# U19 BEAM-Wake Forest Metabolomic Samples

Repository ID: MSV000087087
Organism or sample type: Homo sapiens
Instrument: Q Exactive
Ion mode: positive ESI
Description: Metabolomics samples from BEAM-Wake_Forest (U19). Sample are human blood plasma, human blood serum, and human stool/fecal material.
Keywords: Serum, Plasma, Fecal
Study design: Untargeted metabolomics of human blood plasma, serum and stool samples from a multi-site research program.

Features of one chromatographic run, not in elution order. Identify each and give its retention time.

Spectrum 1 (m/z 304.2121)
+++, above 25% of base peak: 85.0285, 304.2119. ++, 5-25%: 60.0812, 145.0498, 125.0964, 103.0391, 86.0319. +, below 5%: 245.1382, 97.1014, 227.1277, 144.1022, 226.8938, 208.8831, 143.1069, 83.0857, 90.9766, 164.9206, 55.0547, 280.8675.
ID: Fragment formulas: 85.0285 C4H5O2+, 60.0812 C3H10N+. Lipid: CAR 8:0;O (C15H29NO5, [M+H]+). The places of the oxygens and of any double bond are not determined. It comes off at 2.7 min.

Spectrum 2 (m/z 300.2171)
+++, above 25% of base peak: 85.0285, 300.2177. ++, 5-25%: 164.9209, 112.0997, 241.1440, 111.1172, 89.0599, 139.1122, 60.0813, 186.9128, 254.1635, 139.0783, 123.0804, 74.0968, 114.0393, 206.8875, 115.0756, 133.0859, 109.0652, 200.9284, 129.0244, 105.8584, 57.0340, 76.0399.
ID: Peaks explained: 241.1440 C13H21O4+, 111.1172 C8H15+, 85.0285 C4H5O2+. Level 3: CAR 9:1 | C16H29NO4 | [M+H]+. The chain is known only by its carbons and double bonds. It comes off at 3.3 min.

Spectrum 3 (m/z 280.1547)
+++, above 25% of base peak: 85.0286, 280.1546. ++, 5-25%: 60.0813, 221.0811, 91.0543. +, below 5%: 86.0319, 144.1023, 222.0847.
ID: [M]+ of Phenylacetyl-carnitine (C15H22NO4); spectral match. C[N+](C)(C)CC(CC(=O)O)OC(=O)Cc1ccccc1 Regioisomers cannot be ruled out by MS2. It comes off at 2.2 min.

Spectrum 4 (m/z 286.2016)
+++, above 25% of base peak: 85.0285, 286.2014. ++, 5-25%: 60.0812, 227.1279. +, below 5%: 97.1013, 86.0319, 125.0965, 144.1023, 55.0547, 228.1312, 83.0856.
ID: Ion formula C15H28NO4+; adduct and structure open. Likely class: Fatty Acyls. It comes off at 3.1 min.

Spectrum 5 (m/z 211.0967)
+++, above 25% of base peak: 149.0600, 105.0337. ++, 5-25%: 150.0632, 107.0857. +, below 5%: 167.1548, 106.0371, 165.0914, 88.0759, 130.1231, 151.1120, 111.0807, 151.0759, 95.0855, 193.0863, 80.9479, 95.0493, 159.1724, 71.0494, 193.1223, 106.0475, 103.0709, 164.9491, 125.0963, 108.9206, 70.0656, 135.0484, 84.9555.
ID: Fragment formulas: 149.0600 C9H9O2+, 107.0857 C8H11+, 105.0337 C7H5O+. Likely formula C11H14O4 ([M+H]+, ion C11H15O4+). Likely class: Benzene and substituted derivatives. It comes off at 3.1 min.
Ranked candidates for C11H14O4 [M+H]+: 2-(2-Hydroxyethoxy)ethyl benzoate, O=C(OCCOCCO)c1ccccc1: 0.59 | none of these: 0.41

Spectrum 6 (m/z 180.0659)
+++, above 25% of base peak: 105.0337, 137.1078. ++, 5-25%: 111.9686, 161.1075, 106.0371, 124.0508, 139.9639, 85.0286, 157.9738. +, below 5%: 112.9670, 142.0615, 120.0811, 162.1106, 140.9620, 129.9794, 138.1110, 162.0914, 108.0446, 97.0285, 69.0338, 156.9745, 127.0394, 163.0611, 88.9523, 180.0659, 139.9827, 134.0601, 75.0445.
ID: Peaks explained: 105.0337 C7H5O+, 85.0286 C4H5O2+. Ion formula C9H10NO3+; adduct and structure open. Likely class: Benzene and substituted derivatives. It comes off at 1.9 min.

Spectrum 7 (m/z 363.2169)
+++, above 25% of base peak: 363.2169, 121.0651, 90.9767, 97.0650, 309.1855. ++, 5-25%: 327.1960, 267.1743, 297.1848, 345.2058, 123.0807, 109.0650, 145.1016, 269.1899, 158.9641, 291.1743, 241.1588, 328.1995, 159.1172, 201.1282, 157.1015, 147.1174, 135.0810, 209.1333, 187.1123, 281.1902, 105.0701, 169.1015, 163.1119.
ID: Putatively Hydrocortisone (C21H30O5, [M+H]+): C1C(O)C2C(CCC3=CC(=O)CCC32C)C2CCC(O)(C(=O)CO)C12C. Class: Steroids and steroid derivatives. It comes off at 3.4 min.

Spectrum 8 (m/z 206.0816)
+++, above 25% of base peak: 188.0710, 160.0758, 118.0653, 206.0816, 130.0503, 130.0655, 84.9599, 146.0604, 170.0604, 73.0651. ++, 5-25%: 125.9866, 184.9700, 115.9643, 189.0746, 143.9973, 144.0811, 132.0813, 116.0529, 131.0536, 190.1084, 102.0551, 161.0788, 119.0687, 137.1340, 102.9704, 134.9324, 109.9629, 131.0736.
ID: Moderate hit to Indolelactic acid, OC(Cc1c[nH]c2ccccc12)C(=O)O; C11H11NO3 as [M+H]+. The formula is firmer than the structure. Compound class: Indoles and derivatives. It comes off at 2.8 min.

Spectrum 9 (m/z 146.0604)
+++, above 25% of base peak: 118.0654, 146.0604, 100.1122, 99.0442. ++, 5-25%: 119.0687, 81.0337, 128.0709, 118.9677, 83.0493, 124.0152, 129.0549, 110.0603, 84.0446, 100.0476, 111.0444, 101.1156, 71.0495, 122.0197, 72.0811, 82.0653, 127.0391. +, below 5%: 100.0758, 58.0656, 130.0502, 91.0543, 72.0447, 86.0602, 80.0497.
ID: Ion formula C9H8NO+; adduct and structure open. Likely class: Indoles and derivatives. It comes off at 2.9 min.

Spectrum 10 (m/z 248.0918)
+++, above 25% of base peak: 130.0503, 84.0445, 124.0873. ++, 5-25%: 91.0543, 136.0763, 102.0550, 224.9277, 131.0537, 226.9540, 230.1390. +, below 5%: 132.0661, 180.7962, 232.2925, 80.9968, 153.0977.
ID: Ion formula C13H14NO4+; adduct and structure open. Likely class: Carboxylic acids and derivatives. It comes off at 2.0 min.
Ranked candidates: N-Phenylacetylglutamic acid, O=C(O)CCC(NC(=O)Cc1ccccc1)C(=O)O as [M+H-H2O]+: 0.30 | 5-oxo-1-(2-phenylacetyl)pyrrolidine-2-carboxylic acid, O=C(O)C1CCC(=O)N1C(=O)Cc1ccccc1 as [M+H]+: 0.04 | N-(2,6-dioxooxan-3-yl)-2-phenylacetamide, O=C(Cc1ccccc1)NC1CCC(=O)OC1=O as [M+H]+: 0.03 | none of these: 0.63

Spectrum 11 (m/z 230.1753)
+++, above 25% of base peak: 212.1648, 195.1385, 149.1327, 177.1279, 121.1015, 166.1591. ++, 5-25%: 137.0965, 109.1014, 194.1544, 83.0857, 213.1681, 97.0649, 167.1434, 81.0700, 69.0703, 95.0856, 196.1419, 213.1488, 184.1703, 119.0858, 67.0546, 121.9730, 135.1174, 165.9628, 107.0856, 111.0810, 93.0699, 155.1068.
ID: Ion formula C12H24NO3+; adduct and structure open. It comes off at 3.5 min.

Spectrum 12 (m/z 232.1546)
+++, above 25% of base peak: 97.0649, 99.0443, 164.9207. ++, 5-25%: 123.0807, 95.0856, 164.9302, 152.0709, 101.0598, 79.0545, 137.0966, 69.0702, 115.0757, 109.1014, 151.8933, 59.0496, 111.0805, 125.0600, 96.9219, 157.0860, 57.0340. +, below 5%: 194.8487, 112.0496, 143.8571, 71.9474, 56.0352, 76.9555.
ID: Likely formula C11H18O4 ([M+NH4]+, ion C11H22NO4+). It comes off at 3.2 min.

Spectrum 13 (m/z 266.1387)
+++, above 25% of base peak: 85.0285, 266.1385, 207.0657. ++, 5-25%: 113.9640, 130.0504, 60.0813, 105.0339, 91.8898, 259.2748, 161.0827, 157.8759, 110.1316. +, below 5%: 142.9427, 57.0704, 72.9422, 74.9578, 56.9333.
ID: Ion formula C14H20NO4+; adduct and structure open. It comes off at 2.1 min.

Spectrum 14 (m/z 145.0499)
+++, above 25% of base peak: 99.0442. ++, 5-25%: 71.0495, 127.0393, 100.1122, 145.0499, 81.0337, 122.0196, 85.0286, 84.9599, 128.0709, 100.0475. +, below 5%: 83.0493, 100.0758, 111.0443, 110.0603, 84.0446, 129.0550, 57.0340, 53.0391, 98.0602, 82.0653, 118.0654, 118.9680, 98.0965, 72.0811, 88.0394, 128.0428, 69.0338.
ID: Ion formula C6H9O4+; adduct and structure open. It comes off at 1.8 min.

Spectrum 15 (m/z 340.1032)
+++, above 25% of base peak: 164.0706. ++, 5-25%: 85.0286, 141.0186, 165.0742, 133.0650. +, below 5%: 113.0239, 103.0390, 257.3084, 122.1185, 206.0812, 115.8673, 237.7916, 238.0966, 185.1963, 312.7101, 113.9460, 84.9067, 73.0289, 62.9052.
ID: Likely formula C15H17NO8 ([M+H]+, ion C15H18NO8+). Likely class: Organooxygen compounds. It comes off at 2.5 min.
Ranked candidates for C15H17NO8 [M+H]+: O=C1CCc2cc(OC3OC(C(=O)O)C(O)C(O)C3O)ccc2N1: 0.29 | C=CC(=O)Nc1ccc(OC2OC(C(=O)O)C(O)C(O)C2O)cc1: 0.04 | 5-Hydroxy-6-methoxyindole glucuronide, COc1cc2[nH]ccc2cc1OC1OC(C(=O)O)C(O)C(O)C1O: 0.04 | none of these: 0.63

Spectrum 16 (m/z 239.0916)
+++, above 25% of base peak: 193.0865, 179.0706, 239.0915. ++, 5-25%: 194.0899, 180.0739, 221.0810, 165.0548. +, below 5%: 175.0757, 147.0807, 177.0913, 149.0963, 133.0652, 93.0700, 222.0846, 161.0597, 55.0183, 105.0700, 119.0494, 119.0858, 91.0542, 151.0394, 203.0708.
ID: Peaks explained: 221.0810 C12H13O4+, 193.0865 C11H13O3+, 179.0706 C10H11O3+, 165.0548 C9H9O3+, 93.0700 C7H9+, 55.0183 C3H3O+. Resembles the [M+H-H2O]+ spectrum of 3-hydroxy-4,6-nonadienoic acid (CCC=CC=CC(O)CC(=O)O, m/z 153.0910); the precursor differs by +C3H2O3. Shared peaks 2, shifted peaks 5. Ion formula C12H15O5+. The link is tentative. It comes off at 2.8 min.

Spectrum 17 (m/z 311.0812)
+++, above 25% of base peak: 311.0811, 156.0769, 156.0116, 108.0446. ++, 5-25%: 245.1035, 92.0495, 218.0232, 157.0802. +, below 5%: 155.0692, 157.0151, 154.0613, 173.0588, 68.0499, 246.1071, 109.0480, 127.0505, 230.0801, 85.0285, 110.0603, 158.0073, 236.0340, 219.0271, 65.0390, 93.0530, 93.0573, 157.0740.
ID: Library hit: Sulfadimethoxine; C12H14N4O4S; [M+H]+; COc1cc(NS(=O)(=O)c2ccc(N)cc2)nc(OC)n1. The isomer Sulfadoxine (COc1ncnc(NS(=O)(=O)c2ccc(N)cc2)c1OC) fits about as well. Class: Benzene and substituted derivatives. It comes off at 3.4 min.

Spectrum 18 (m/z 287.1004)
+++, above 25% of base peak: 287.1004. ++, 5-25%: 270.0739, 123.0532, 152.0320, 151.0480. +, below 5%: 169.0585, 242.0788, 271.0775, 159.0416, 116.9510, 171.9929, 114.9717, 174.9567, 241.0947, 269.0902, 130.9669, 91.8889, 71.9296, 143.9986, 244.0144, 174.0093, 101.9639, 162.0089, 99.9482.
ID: Assigned ions: 270.0739 C13H13NNaO4+, 152.0320 C5H7NNaO3+, 123.0532 C4H8N2NaO+. Formula C13H16N2O4, ion [M+Na]+. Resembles Phenylacetylglutamine (NC(=O)CCC(NC(=O)Cc1ccccc1)C(=O)O) but not peak for peak; possibly an isomer. Belongs to Carboxylic acids and derivatives. It comes off at 2.0 min.

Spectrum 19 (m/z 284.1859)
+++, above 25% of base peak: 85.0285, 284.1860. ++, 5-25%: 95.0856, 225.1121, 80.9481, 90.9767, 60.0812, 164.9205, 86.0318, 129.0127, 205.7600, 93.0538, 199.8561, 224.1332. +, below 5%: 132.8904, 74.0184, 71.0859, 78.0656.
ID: Main product ions: 225.1121 C12H17O4+, 95.0856 C7H11+, 85.0285 C4H5O2+, 60.0812 C3H10N+. Level 3: CAR 8:2 | C15H25NO4 | [M+H]+. Double-bond position and branching are not determined. It comes off at 2.8 min.
